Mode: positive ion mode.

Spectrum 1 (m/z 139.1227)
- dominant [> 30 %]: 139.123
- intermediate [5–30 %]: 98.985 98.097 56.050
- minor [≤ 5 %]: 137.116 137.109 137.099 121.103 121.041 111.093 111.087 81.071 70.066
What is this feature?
The ion is C8H15N2+. Elutes at 712 s.
Annotated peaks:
m/z 56.050 C3H6N+ (loss of C5H9N)
m/z 70.066 C4H8N+ (loss of C4H7N)
m/z 81.071 C6H9+ (loss of C2H6N2)
m/z 98.097 C6H12N+ (loss of C2H3N)
m/z 111.093 C6H11N2+ (loss of C2H4)

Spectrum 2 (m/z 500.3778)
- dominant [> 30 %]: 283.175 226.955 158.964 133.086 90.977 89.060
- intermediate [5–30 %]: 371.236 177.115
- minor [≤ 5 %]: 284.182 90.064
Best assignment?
C24H54NO9+; most likely C24H50O9 as [M+NH4]+. No structure assigned. Class: Organooxygen compounds. Elutes at 694 s.
Annotated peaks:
m/z 89.060 C4H9O2+
m/z 133.086 C6H13O3+
m/z 283.175 C12H27O7+

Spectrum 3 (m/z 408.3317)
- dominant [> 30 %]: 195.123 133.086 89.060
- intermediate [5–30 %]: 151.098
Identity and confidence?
C21H46NO6+; most likely C21H42O6 as [M+NH4]+. No structure assigned. Elutes at 695 s.
Annotated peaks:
m/z 151.098 C6H15O4+
m/z 195.123 C8H19O5+

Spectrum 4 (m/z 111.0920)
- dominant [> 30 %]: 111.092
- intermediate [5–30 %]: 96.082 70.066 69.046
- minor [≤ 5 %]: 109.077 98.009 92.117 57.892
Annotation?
The ion is C6H11N2+. Elutes at 685 s.
Annotated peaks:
m/z 69.046 C3H5N2+ (loss of C3H6)
m/z 70.066 C4H8N+ (loss of C2H3N)
m/z 111.092 precursor

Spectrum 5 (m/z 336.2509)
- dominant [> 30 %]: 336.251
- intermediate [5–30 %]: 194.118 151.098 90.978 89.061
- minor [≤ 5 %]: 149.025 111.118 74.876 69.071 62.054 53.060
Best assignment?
The ion is C18H35NNaO3+. Another ion of the same compound would help confirm this. Elutes at 685 s.
Annotated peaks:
m/z 69.071 C5H9+
m/z 111.118 C8H15+
m/z 336.251 precursor

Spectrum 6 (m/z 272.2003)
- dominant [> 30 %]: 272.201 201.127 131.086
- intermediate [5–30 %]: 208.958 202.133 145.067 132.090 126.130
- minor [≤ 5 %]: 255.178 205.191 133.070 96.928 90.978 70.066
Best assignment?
The ion is C18H26NO+. Elutes at 451 s.
Annotated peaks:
m/z 70.066 C4H8N+
m/z 126.130 C8H16N+ (loss of C10H10O)
m/z 131.086 C10H11+ (loss of C8H15NO)
m/z 201.127 C14H17O+ (loss of C4H9N)
m/z 255.178 C18H23O+ (loss of NH3)
m/z 272.201 precursor

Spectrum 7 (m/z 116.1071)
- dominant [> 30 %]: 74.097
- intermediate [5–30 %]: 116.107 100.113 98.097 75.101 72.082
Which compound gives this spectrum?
The ion is C6H14NO+. Elutes at 716 s.
Annotated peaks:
m/z 72.082 C4H10N+ (loss of C2H4O)
m/z 74.097 C4H12N+ (loss of C2H2O)
m/z 98.097 C6H12N+ (loss of H2O)
m/z 116.107 precursor

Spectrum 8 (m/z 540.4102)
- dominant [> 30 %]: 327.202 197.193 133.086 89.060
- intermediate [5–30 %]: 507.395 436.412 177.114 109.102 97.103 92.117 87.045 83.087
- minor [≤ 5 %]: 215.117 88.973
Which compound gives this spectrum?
C27H58NO9+; most likely C27H54O9 as [M+NH4]+. No structure assigned. Elutes at 702 s.
Annotated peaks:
m/z 83.087 C6H11+
m/z 87.045 C4H7O2+
m/z 89.060 C4H9O2+
m/z 97.103 C7H13+
m/z 109.102 C8H13+
m/z 133.086 C6H13O3+
m/z 177.114 C8H17O4+
m/z 327.202 C14H31O8+

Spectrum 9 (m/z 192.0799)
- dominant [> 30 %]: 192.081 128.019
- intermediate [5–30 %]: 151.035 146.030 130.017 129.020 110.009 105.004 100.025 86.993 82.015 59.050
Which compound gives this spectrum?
Unassigned. Elutes at 455 s.

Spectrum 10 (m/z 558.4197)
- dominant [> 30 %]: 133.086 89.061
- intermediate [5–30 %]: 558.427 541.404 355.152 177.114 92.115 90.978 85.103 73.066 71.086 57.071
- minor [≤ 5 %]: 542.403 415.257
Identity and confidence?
C27H60NO10+; most likely C27H56O10 as [M+NH4]+. No structure assigned. Class: Organooxygen compounds. Elutes at 711 s.
Annotated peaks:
m/z 57.071 C4H9+
m/z 71.086 C5H11+
m/z 73.066 C4H9O+
m/z 85.103 C6H13+
m/z 89.061 C4H9O2+
m/z 133.086 C6H13O3+
m/z 177.114 C8H17O4+
m/z 415.257 C18H39O10+ (loss of C9H21N)
m/z 558.427 precursor
Chance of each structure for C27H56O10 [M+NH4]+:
CCCCCCCCCOCCOCCOCCOCCOCCOCCOCCOCCOCCO (46%)
not listed (54%)

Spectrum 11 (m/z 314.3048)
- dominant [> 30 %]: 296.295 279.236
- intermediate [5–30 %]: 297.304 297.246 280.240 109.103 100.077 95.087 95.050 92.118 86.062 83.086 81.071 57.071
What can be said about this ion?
C19H40NO2+; most likely C19H39NO2 as [M+H]+. No structure assigned. Elutes at 702 s.
Annotated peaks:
m/z 57.071 C4H9+
m/z 81.071 C6H9+
m/z 83.086 C6H11+
m/z 86.062 C4H8NO+
m/z 95.050 C6H7O+
m/z 95.087 C7H11+
m/z 100.077 C5H10NO+
m/z 109.103 C8H13+
m/z 296.295 C19H38NO+ (loss of H2O)

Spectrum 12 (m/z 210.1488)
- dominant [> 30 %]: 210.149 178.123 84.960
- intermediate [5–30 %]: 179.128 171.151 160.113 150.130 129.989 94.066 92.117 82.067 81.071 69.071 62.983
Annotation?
C12H20NO2+; most likely C12H19NO2 as [M+H]+. No structure assigned. Elutes at 686 s.
Annotated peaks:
m/z 69.071 C5H9+ (loss of C7H11NO2)
m/z 81.071 C6H9+ (loss of C6H11NO2)
m/z 82.067 C5H8N+ (loss of C7H12O2)
m/z 94.066 C6H8N+ (loss of C6H12O2)
m/z 150.130 C10H16N+ (loss of C2H4O2)
m/z 160.113 C11H14N+ (loss of CH6O2)
m/z 178.123 C11H16NO+ (loss of CH4O)
m/z 210.149 precursor

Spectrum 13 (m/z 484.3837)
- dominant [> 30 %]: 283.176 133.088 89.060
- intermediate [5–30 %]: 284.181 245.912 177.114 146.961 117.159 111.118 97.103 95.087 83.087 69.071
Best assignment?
C24H54NO8+; most likely C24H50O8 as [M+NH4]+. No structure assigned. Elutes at 687 s.
Annotated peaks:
m/z 69.071 C5H9+
m/z 83.087 C6H11+
m/z 89.060 C4H9O2+
m/z 95.087 C7H11+
m/z 97.103 C7H13+
m/z 111.118 C8H15+
m/z 133.088 C6H13O3+
m/z 177.114 C8H17O4+
m/z 283.176 C12H27O7+
Chance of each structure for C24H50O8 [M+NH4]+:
OCCCCCCCCCCCCOCCOCCOCCOCCOCCOCCO (26%)
CCCCCCCCCCC(O)COCCOCCOCCOCCOCCOCCO (6%)
not listed (68%)

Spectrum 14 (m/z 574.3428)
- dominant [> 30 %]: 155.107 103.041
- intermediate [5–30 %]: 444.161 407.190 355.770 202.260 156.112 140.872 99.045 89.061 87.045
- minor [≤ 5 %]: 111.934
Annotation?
C25H52NO13+; most likely C25H48O13 as [M+NH4]+. No structure assigned. Class: Carboxylic acids and derivatives. Elutes at 462 s.
Annotated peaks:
m/z 87.045 C4H7O2+
m/z 89.061 C4H9O2+
m/z 99.045 C5H7O2+
m/z 103.041 C4H7O3+
m/z 155.107 C9H15O2+

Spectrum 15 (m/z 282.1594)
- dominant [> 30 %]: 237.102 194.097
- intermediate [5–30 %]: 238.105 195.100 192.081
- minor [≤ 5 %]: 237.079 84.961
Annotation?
C17H20N3O+; most likely C17H19N3O as [M+H]+. No structure assigned. Class: Benzazepines. Elutes at 453 s.
Annotated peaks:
m/z 192.081 C14H10N+ (loss of C3H10N2O)
m/z 194.097 C14H12N+ (loss of C3H8N2O)
m/z 237.102 C15H13N2O+ (loss of C2H7N)
Chance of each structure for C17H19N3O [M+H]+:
CN(C)C1Cc2ccccc2N(C(N)=O)c2ccccc21 (in silico) (14%)
not listed (86%)

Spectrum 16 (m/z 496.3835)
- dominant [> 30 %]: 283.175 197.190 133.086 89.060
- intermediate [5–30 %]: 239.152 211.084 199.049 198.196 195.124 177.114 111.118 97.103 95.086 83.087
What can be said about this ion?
C25H54NO8+; most likely C25H50O8 as [M+NH4]+. No structure assigned. Elutes at 702 s.
Annotated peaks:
m/z 83.087 C6H11+
m/z 89.060 C4H9O2+
m/z 95.086 C7H11+
m/z 97.103 C7H13+
m/z 111.118 C8H15+
m/z 133.086 C6H13O3+
m/z 177.114 C8H17O4+
m/z 195.124 C8H19O5+
m/z 197.190 C13H25O+
m/z 283.175 C12H27O7+

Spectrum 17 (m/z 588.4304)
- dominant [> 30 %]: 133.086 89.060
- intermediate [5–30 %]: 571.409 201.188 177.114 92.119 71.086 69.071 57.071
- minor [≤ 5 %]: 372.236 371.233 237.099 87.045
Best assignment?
C28H62NO11+; most likely C28H58O11 as [M+NH4]+. No structure assigned. Class: Organooxygen compounds. Elutes at 698 s.
Annotated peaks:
m/z 57.071 C4H9+
m/z 69.071 C5H9+
m/z 71.086 C5H11+
m/z 87.045 C4H7O2+
m/z 89.060 C4H9O2+
m/z 133.086 C6H13O3+
m/z 177.114 C8H17O4+
m/z 237.099 C9H17O7+
m/z 571.409 C28H59O11+ (loss of NH3)
Chance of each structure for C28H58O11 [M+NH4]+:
CCCCCCCCOCCOCCOCCOCCOCCOCCOCCOCCOCCOCCO (50%)
CCCCC(CC)COCCOCCOCCOCCOCCOCCOCCOCCOCCOCCO (6%)
not listed (44%)

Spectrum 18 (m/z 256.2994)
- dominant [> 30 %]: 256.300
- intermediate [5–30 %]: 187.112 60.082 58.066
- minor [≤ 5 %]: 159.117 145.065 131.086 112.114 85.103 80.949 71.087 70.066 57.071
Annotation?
The ion is C17H38N+. Class: Organonitrogen compounds. Elutes at 697 s.
Annotated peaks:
m/z 57.071 C4H9+ (loss of C13H29N)
m/z 58.066 C3H8N+ (loss of C14H30)
m/z 60.082 C3H10N+ (loss of C14H28)
m/z 71.087 C5H11+ (loss of C12H27N)
m/z 85.103 C6H13+ (loss of C11H25N)
m/z 256.300 precursor

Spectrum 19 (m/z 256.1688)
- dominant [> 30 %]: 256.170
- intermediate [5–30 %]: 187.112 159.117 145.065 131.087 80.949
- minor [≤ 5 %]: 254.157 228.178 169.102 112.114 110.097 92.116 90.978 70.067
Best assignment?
The ion is C17H22NO+. Elutes at 711 s.
Annotated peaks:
m/z 70.067 C4H8N+ (loss of C13H14O)
m/z 110.097 C7H12N+ (loss of C10H10O)
m/z 112.114 C7H14N+ (loss of C10H8O)
m/z 131.087 C10H11+ (loss of C7H11NO)
m/z 145.065 C10H9O+ (loss of C7H13N)
m/z 159.117 C12H15+ (loss of C5H7NO)
m/z 169.102 C13H13+ (loss of C4H9NO)
m/z 187.112 C13H15O+ (loss of C4H7N)
m/z 228.178 C16H22N+ (loss of CO)
m/z 256.170 precursor

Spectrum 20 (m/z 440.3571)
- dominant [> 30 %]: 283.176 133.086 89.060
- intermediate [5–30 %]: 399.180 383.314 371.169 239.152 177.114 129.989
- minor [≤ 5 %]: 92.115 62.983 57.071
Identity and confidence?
C22H50NO7+; most likely C22H46O7 as [M+NH4]+. No structure assigned. Class: Organooxygen compounds. Elutes at 720 s.
Annotated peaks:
m/z 57.071 C4H9+
m/z 89.060 C4H9O2+
m/z 133.086 C6H13O3+
m/z 177.114 C8H17O4+
m/z 283.176 C12H27O7+ (loss of C10H23N)
Chance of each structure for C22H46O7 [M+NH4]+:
CCCCCCCCC(C)OCCOCCOCCOCCOCCOCCO (in silico) (10%)
CCCCCC(CCCC)OCCOCCOCCOCCOCCOCCO (8%)
CCCCCCC(CCC)OCCOCCOCCOCCOCCOCCO (6%)
CCCCCCCCCCOCCOCCOCCOCCOCCOCCO (4%)
CCCCCCCC(CC)OCCOCCOCCOCCOCCOCCO (in silico) (4%)
not listed (68%)

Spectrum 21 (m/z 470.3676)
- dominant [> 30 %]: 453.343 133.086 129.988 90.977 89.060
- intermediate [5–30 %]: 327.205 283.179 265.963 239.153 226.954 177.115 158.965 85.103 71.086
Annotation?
C23H52NO8+; most likely C23H48O8 as [M+NH4]+. No structure assigned. Class: Organooxygen compounds. Elutes at 711 s.
Annotated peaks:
m/z 71.086 C5H11+
m/z 85.103 C6H13+
m/z 89.060 C4H9O2+
m/z 133.086 C6H13O3+
m/z 327.205 C14H31O8+ (loss of C9H21N)
m/z 453.343 C23H49O8+ (loss of NH3)
Chance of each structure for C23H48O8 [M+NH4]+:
CCCCCCCCCOCCOCCOCCOCCOCCOCCOCCO (8%)
CCCCCCCC(C)OCCOCCOCCOCCOCCOCCOCCO (in silico) (5%)
not listed (87%)

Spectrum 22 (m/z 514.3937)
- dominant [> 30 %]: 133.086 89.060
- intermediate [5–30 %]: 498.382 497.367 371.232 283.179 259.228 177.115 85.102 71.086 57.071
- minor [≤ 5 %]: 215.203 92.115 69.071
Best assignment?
C25H56NO9+; most likely C25H52O9 as [M+NH4]+. No structure assigned. Class: Organooxygen compounds. Elutes at 711 s.
Annotated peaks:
m/z 57.071 C4H9+
m/z 69.071 C5H9+
m/z 71.086 C5H11+
m/z 85.102 C6H13+
m/z 89.060 C4H9O2+
m/z 133.086 C6H13O3+
m/z 215.203 C13H27O2+
m/z 259.228 C15H31O3+
m/z 283.179 C12H27O7+
m/z 371.232 C16H35O9+ (loss of C9H21N)
m/z 497.367 C25H53O9+ (loss of NH3)
Chance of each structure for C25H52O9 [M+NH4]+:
CCCCCCCCCOCCOCCOCCOCCOCCOCCOCCOCCO (46%)
CC(C)CCCCCCOCCOCCOCCOCCOCCOCCOCCOCCO (in silico) (3%)
not listed (51%)

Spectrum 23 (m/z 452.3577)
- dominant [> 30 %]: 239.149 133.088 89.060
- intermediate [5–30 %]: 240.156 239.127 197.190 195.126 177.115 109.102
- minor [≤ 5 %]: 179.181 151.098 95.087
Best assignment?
C23H50NO7+; most likely C23H46O7 as [M+NH4]+. No structure assigned. Elutes at 698 s.
Annotated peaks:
m/z 89.060 C4H9O2+
m/z 95.087 C7H11+
m/z 109.102 C8H13+
m/z 133.088 C6H13O3+
m/z 151.098 C6H15O4+
m/z 179.181 C13H23+
m/z 197.190 C13H25O+
m/z 239.127 C13H19O4+
m/z 239.149 C10H23O6+

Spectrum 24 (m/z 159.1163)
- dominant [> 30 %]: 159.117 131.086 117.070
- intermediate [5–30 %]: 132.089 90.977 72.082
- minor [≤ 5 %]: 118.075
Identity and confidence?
The ion is C12H15+. Elutes at 383 s.
Annotated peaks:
m/z 117.070 C9H9+ (loss of C3H6)
m/z 131.086 C10H11+ (loss of C2H4)
m/z 159.117 precursor

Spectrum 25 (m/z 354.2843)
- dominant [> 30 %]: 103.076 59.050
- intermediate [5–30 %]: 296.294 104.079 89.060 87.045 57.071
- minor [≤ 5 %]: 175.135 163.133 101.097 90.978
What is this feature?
C17H40NO6+; most likely C17H36O6 as [M+NH4]+. No structure assigned. Class: Organooxygen compounds. Elutes at 703 s.
Annotated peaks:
m/z 57.071 C4H9+
m/z 59.050 C3H7O+
m/z 87.045 C4H7O2+
m/z 89.060 C4H9O2+
m/z 101.097 C6H13O+
m/z 103.076 C5H11O2+
m/z 163.133 C8H19O3+ (loss of C9H21NO3)
Chance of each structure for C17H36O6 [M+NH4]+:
CCCCOCCOCCOCOCCOCCOCCCC (42%)
not listed (58%)

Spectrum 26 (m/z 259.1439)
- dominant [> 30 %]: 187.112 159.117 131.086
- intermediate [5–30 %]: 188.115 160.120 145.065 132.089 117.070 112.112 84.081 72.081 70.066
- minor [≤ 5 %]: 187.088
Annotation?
Ion C15H19N2O2+; neutral C15H18N2O2, RDBE 8; structure open. Elutes at 382 s.
Annotated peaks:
m/z 70.066 C4H8N+ (loss of C11H11NO2)
m/z 72.081 C4H10N+ (loss of C11H9NO2)
m/z 84.081 C5H10N+ (loss of C10H9NO2)
m/z 112.112 C7H14N+ (loss of C8H5NO2)
m/z 117.070 C9H9+ (loss of C6H10N2O2)
m/z 131.086 C10H11+ (loss of C5H8N2O2)
m/z 145.065 C10H9O+ (loss of C5H10N2O)
m/z 159.117 C12H15+ (loss of C3H4N2O2)
m/z 187.088 C11H11N2O+ (loss of C4H8O)
m/z 187.112 C13H15O+ (loss of C2H4N2O)

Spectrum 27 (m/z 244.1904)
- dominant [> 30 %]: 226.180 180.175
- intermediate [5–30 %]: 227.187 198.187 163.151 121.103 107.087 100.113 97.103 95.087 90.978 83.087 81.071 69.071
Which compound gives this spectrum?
C13H26NO3+; most likely C13H25NO3 as [M+H]+. No structure assigned. Class: Fatty Acyls. Elutes at 488 s.
Annotated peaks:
m/z 69.071 C5H9+ (loss of C8H17NO3)
m/z 81.071 C6H9+ (loss of C7H17NO3)
m/z 83.087 C6H11+ (loss of C7H15NO3)
m/z 95.087 C7H11+ (loss of C6H15NO3)
m/z 97.103 C7H13+ (loss of C6H13NO3)
m/z 100.113 C6H14N+ (loss of C7H12O3)
m/z 107.087 C8H11+ (loss of C5H15NO3)
m/z 121.103 C9H13+ (loss of C4H13NO3)
m/z 180.175 C12H22N+ (loss of CH2O2 + H2O)
m/z 198.187 C12H24NO+ (loss of CH2O2)
m/z 226.180 C13H24NO2+ (loss of H2O)
Chance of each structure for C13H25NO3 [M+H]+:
13-amino-13-oxotridecanoic acid, NC(=O)CCCCCCCCCCCC(=O)O (in silico) (21%)
not listed (79%)

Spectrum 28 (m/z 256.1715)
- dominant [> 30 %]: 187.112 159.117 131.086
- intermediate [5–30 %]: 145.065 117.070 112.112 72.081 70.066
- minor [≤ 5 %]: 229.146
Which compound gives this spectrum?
The ion is C17H22NO+. Elutes at 385 s.
Annotated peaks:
m/z 70.066 C4H8N+ (loss of C13H14O)
m/z 72.081 C4H10N+ (loss of C13H12O)
m/z 112.112 C7H14N+ (loss of C10H8O)
m/z 117.070 C9H9+ (loss of C8H13NO)
m/z 131.086 C10H11+ (loss of C7H11NO)
m/z 145.065 C10H9O+ (loss of C7H13N)
m/z 159.117 C12H15+ (loss of C5H7NO)
m/z 187.112 C13H15O+ (loss of C4H7N)

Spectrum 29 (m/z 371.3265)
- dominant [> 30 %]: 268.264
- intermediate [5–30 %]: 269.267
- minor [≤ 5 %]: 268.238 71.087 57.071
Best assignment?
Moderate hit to Myristamidopropyl betaine, CCCCCCCCCCCCCC(=O)NCCC[N+](C)(C)CC(=O)O; C21H43N2O3 as [M]+. The formula is firmer than the structure. Chain, branch and double-bond positions are not determined. Elutes at 694 s.
Annotated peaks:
m/z 57.071 C4H9+
m/z 71.087 C5H11+
m/z 268.264 C17H34NO+ (loss of C4H9NO2)

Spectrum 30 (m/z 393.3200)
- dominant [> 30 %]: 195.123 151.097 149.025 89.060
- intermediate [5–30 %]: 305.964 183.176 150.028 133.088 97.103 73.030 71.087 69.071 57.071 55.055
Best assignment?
C21H45O6+; most likely C21H44O6 as [M+H]+. No structure assigned. Elutes at 701 s.
Annotated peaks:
m/z 55.055 C4H7+
m/z 57.071 C4H9+
m/z 69.071 C5H9+
m/z 71.087 C5H11+
m/z 73.030 C3H5O2+
m/z 97.103 C7H13+
m/z 151.097 C6H15O4+
m/z 183.176 C12H23O+
m/z 195.123 C8H19O5+ (loss of C13H26O)

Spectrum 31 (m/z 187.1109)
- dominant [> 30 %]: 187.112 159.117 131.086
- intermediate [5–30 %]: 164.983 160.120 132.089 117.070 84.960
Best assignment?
The ion is C13H15O+. Possibly formed in the source. Elutes at 382 s.
Annotated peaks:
m/z 117.070 C9H9+ (loss of C4H6O)
m/z 131.086 C10H11+ (loss of C3H4O)
m/z 159.117 C12H15+ (loss of CO)
m/z 187.112 precursor

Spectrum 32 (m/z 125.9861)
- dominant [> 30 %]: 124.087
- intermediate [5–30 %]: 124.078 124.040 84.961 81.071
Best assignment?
No confident match or formula. Elutes at 449 s.

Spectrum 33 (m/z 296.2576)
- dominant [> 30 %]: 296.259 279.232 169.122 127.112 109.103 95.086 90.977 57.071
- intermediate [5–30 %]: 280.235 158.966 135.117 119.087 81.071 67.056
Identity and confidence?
The ion is C18H34NO2+. Elutes at 708 s.
Annotated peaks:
m/z 57.071 C4H9+
m/z 67.056 C5H7+
m/z 81.071 C6H9+
m/z 95.086 C7H11+
m/z 109.103 C8H13+ (loss of C10H21NO2)
m/z 119.087 C9H11+ (loss of C9H23NO2)
m/z 127.112 C8H15O+ (loss of C10H19NO)
m/z 135.117 C10H15+ (loss of C8H19NO2)
m/z 169.122 C10H17O2+ (loss of C8H17N)
m/z 279.232 C18H31O2+ (loss of NH3)
m/z 296.259 precursor

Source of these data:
Study organism: Law enforcement seizures, Powder
Extract: methanol
Material: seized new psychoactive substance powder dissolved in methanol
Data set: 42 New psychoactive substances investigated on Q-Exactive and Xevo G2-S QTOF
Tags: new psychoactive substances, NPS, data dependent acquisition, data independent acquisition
